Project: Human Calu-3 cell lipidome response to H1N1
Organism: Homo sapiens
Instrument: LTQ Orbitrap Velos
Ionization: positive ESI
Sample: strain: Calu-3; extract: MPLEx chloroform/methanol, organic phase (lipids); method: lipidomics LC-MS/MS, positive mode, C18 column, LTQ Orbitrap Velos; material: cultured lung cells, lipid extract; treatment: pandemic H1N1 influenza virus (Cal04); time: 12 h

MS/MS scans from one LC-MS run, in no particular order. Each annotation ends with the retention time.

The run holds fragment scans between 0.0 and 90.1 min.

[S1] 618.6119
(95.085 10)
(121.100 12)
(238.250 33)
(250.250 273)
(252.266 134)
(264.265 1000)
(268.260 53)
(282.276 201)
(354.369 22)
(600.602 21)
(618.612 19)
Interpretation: Head-group and chain ions give ceramide: Cer 18:1;O2/23:0, C41H81NO3, [M+H-H2O]+. Eluted at 3897 s.
Peaks: 250.250 C17H32N+ | 252.266 C17H34N+ | 264.265 C18H34N+ | 268.260 C17H34NO+ | 282.276 C18H36NO+ | 618.612 precursor

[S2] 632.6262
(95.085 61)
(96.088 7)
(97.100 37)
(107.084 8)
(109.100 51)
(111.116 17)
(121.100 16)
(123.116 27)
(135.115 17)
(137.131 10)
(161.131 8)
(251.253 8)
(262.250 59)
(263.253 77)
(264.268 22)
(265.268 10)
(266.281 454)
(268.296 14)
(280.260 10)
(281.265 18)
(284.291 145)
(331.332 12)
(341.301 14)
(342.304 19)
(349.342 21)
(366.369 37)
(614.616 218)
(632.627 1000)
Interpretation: Ion formula C42H82NO2+; adduct and structure open. Eluted at 3868 s.
Peaks: 95.085 C7H11+ | 97.100 C7H13+ | 109.100 C8H13+ | 123.116 C9H15+ | 262.250 C18H32N+ | 266.281 C18H36N+ | 284.291 C18H38NO+ | 349.342 C24H45O+ | 366.369 C24H48NO+ | 614.616 C42H80NO+ (loss of H2O) | 632.627 precursor

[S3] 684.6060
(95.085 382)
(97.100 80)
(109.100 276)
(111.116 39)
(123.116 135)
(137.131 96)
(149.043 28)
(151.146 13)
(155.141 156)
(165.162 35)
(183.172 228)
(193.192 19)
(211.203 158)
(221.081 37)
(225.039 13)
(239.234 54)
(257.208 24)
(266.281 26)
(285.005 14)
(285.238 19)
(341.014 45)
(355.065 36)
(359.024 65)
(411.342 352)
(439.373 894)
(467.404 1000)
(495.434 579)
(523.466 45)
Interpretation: Lipid: TG 38:0 (C41H78O6, [M+NH4]+). Eluted at 3962 s.
Peaks: 95.085 C7H11+ | 97.100 C7H13+ | 109.100 C8H13+ | 123.116 C9H15+ | 137.131 C10H17+ | 155.141 C10H19O+ | 183.172 C12H23O+ | 211.203 C14H27O+ | 239.234 C16H31O+ | 411.342 C25H47O4+ | 439.373 C27H51O4+ | 467.404 C29H55O4+ | 495.434 C31H59O4+ | 523.466 C33H63O4+

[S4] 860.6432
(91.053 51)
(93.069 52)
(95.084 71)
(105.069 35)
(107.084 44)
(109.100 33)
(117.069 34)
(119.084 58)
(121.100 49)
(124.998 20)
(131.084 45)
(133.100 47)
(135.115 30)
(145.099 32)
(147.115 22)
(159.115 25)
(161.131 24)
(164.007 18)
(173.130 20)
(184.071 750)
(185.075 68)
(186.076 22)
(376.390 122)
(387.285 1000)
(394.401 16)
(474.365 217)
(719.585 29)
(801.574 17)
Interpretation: Ion formula C51H91NO7P+; adduct and structure open. Class: Glycerophospholipids. Eluted at 3830 s.
Peaks: 91.053 C7H7+ | 93.069 C7H9+ | 95.084 C7H11+ | 107.084 C8H11+ | 119.084 C9H11+ | 121.100 C9H13+ | 131.084 C10H11+ | 133.100 C10H13+ | 184.071 C5H15NO4P+ | 376.390 C26H50N+ | 387.285 C25H39O3+ | 474.365 C26H53NO4P+

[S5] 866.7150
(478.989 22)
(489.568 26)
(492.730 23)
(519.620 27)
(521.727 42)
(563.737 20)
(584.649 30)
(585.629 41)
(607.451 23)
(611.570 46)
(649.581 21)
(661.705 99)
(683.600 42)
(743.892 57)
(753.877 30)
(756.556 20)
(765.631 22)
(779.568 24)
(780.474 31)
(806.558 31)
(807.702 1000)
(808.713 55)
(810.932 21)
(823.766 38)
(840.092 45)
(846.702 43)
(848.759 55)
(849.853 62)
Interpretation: Ion formula C55H96NO6+; adduct and structure open. Class: Glycerolipids. Eluted at 4103 s.
Peaks: 611.570 C42H75O2+ | 807.702 C53H93NO4+•

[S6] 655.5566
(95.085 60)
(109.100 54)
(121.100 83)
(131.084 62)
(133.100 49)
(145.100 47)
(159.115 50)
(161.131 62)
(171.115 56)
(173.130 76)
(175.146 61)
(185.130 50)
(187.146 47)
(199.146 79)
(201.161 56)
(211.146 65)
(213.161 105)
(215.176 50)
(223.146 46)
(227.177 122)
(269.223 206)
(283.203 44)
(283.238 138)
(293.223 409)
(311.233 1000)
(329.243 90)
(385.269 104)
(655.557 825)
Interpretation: Ion formula C43H75O4+; adduct and structure open. Class: Glycerolipids. Eluted at 3816 s.
Peaks: 95.085 C7H11+ | 109.100 C8H13+ | 121.100 C9H13+ | 131.084 C10H11+ | 133.100 C10H13+ | 145.100 C11H13+ | 159.115 C12H15+ | 161.131 C12H17+ | 171.115 C13H15+ | 173.130 C13H17+ | 175.146 C13H19+ | 185.130 C14H17+ | 187.146 C14H19+ | 199.146 C15H19+ | 201.161 C15H21+ | 211.146 C16H19+ | 213.161 C16H21+ | 215.176 C16H23+ | 223.146 C17H19+ | 227.177 C17H23+ | 269.223 C20H29+ | 283.203 C20H27O+ | 283.238 C21H31+ | 293.223 C22H29+ | 311.233 C22H31O+ | 329.243 C22H33O2+ | 385.269 C25H37O3+ | 655.557 precursor

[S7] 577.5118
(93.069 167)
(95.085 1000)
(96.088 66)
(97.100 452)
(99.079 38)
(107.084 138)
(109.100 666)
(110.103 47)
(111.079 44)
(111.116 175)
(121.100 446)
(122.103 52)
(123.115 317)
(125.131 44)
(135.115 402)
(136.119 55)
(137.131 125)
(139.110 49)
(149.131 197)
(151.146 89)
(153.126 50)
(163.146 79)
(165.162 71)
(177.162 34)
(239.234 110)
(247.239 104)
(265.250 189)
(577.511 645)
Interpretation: Ion C37H69O4+, likely [M+H-H2O]+ of C37H70O5; structure open. Class: Glycerolipids. Eluted at 4179 s.
Peaks: 93.069 C7H9+ | 95.085 C7H11+ | 97.100 C7H13+ | 107.084 C8H11+ | 109.100 C8H13+ | 111.079 C7H11O+ | 111.116 C8H15+ | 121.100 C9H13+ | 123.115 C9H15+ | 125.131 C9H17+ | 135.115 C10H15+ | 137.131 C10H17+ | 139.110 C9H15O+ | 149.131 C11H17+ | 151.146 C11H19+ | 153.126 C10H17O+ | 163.146 C12H19+ | 165.162 C12H21+ | 239.234 C16H31O+ | 247.239 C18H31+ | 265.250 C18H33O+ | 577.511 precursor

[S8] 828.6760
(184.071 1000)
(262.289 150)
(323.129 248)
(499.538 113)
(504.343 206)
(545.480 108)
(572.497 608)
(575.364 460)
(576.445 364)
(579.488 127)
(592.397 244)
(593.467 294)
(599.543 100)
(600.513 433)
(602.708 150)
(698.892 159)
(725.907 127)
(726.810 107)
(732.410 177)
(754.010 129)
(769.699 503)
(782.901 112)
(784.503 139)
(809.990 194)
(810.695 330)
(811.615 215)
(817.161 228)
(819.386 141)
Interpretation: Level 3: PC O-40:2 | C48H94NO7P | [M+H]+. Eluted at 4152 s.
Peaks: 184.071 C5H15NO4P+

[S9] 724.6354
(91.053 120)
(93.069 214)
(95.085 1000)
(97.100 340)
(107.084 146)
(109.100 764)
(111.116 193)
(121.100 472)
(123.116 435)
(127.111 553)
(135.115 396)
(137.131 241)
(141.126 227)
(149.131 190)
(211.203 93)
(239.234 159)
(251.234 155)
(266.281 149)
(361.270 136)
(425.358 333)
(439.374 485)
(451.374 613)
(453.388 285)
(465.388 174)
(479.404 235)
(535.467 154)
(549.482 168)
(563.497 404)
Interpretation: triacylglycerol; TG 41:1; C44H82O6; [M+NH4]+. Only the total of carbons and double bonds is known. Eluted at 4021 s.
Peaks: 91.053 C7H7+ | 93.069 C7H9+ | 95.085 C7H11+ | 97.100 C7H13+ | 107.084 C8H11+ | 109.100 C8H13+ | 111.116 C8H15+ | 121.100 C9H13+ | 123.116 C9H15+ | 127.111 C8H15O+ | 135.115 C10H15+ | 137.131 C10H17+ | 141.126 C9H17O+ | 149.131 C11H17+ | 211.203 C14H27O+ | 239.234 C16H31O+ | 251.234 C17H31O+ | 266.281 C18H36N+ | 361.270 C23H37O3+ | 425.358 C26H49O4+ | 439.374 C27H51O4+ | 451.374 C28H51O4+ | 453.388 C28H53O4+ | 465.388 C29H53O4+ | 479.404 C30H55O4+ | 535.467 C34H63O4+ | 549.482 C35H65O4+ | 563.497 C36H67O4+

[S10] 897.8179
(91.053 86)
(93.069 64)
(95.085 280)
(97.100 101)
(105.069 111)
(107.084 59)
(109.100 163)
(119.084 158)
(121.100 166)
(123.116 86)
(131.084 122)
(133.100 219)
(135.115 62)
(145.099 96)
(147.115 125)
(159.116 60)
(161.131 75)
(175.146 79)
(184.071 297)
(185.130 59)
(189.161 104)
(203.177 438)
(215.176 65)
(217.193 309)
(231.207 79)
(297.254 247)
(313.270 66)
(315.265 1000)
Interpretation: Ion C59H109O5+, likely [M+H]+ of C59H108O5; structure open. Class: Glycerolipids. Eluted at 4363 s.
Peaks: 91.053 C7H7+ | 93.069 C7H9+ | 95.085 C7H11+ | 97.100 C7H13+ | 105.069 C8H9+ | 107.084 C8H11+ | 109.100 C8H13+ | 119.084 C9H11+ | 121.100 C9H13+ | 123.116 C9H15+ | 131.084 C10H11+ | 133.100 C10H13+ | 135.115 C10H15+ | 145.099 C11H13+ | 147.115 C11H15+ | 159.116 C12H15+ | 161.131 C12H17+ | 175.146 C13H19+ | 184.071 C9H12O4+• | 185.130 C14H17+ | 189.161 C14H21+ | 203.177 C15H23+ | 215.176 C16H23+ | 217.193 C16H25+ | 297.254 C22H33+ | 313.270 C19H37O3+ | 315.265 C22H35O+
